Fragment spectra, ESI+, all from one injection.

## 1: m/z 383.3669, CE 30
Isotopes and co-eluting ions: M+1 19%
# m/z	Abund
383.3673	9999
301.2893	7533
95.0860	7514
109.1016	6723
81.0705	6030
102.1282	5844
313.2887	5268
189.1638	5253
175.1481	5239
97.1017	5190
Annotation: Ion formula C28H47+; adduct and structure open. Retention 30.6 min.

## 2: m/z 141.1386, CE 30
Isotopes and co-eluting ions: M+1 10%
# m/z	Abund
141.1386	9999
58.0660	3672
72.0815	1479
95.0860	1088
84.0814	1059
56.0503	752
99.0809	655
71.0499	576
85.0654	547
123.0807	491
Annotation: Ion formula C8H17N2+; adduct and structure open. Retention 30.6 min.

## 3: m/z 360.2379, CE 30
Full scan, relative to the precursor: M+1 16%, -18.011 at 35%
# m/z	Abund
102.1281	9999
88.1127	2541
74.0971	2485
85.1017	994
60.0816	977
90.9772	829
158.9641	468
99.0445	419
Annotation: Tentative composition C18H34NO6+. Another ion of the same compound would help confirm this. Retention 30.6 min.

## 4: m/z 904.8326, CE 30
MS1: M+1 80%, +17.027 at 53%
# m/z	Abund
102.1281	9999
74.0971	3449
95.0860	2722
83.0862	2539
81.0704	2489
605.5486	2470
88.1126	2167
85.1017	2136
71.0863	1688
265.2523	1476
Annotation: Ion formula C57H110NO6+; adduct and structure open. Class: Glycerolipids. Retention 30.7 min.

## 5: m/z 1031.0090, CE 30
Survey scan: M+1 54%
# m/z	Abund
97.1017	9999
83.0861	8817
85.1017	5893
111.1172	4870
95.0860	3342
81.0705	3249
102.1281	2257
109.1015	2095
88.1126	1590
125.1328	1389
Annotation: Ion formula C67H132NO5+; adduct and structure open. Class: Glycerolipids. Retention 30.7 min.

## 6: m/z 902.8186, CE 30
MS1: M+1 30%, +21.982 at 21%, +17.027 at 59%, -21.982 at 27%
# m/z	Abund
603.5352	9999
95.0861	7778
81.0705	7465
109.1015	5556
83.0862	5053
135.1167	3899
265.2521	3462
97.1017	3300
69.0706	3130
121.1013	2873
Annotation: Ion formula C57H108NO6+; adduct and structure open. Class: Glycerolipids. Retention 30.7 min.

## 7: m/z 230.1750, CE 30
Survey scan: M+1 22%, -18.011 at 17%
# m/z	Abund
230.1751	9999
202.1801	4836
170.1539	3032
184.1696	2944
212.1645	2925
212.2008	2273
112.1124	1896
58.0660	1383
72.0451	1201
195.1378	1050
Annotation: Ion formula C12H24NO3+; adduct and structure open. Retention 31.0 min.

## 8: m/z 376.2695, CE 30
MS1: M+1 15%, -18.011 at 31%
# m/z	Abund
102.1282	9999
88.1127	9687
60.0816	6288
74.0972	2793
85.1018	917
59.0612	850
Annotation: Tentative composition C19H38NO6+. Retention 31.1 min.

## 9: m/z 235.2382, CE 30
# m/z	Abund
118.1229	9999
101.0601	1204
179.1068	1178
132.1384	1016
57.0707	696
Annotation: Ion formula C12H31N2O2+; adduct and structure open. Retention 31.1 min.

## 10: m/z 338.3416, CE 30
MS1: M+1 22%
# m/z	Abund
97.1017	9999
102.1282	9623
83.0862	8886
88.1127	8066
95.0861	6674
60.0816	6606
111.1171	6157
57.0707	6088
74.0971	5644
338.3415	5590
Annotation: Ion formula C22H44NO+; adduct and structure open. Retention 31.2 min.

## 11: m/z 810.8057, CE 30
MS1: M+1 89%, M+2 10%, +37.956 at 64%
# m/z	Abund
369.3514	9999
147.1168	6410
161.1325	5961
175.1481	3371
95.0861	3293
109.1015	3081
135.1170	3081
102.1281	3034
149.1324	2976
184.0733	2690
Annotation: Ion formula C55H104NO2+; adduct and structure open. Class: Steroids and steroid derivatives. Retention 31.4 min.

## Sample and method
Organism or sample type: Homo sapiens
MS platform: Thermo Q Exactive Orbitrap
Strain: MiaPaCa-2
Material: pancreatic cancer cells
Extract: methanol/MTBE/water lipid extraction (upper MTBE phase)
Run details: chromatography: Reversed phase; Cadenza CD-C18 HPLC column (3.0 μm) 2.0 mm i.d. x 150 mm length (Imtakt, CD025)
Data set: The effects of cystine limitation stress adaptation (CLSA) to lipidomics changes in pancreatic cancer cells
